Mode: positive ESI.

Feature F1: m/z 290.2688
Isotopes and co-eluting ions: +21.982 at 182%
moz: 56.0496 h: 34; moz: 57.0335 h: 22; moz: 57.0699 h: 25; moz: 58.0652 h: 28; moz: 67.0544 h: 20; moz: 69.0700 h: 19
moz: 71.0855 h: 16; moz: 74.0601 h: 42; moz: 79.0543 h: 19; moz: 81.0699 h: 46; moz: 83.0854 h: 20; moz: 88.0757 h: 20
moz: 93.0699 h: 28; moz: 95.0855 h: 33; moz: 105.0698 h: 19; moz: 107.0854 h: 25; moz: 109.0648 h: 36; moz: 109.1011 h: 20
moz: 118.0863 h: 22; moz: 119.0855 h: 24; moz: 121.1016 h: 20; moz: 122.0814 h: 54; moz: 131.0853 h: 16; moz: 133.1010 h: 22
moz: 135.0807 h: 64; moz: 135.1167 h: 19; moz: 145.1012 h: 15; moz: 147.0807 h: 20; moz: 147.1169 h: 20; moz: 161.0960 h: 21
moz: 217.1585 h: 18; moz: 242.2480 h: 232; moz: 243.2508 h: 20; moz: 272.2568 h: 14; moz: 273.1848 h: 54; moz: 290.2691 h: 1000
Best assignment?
Best ion formula, uncertain: C16H36NO3+. (p = 0.72). Eluted at 246 s. Energy setting: 30.

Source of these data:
Sample origin: Medicago sativa (alfalfa silage)
Instrument: Thermo Orbitrap Exploris 120
Sample: material: alfalfa silage; method: positive mode; treatment: no inoculation (water spray control); sample source: CK Silage; chromatography: Reversed phase; Phenomenex Kinetex HILIC (50 x 2.1 mm, 2.6 μm)
Title: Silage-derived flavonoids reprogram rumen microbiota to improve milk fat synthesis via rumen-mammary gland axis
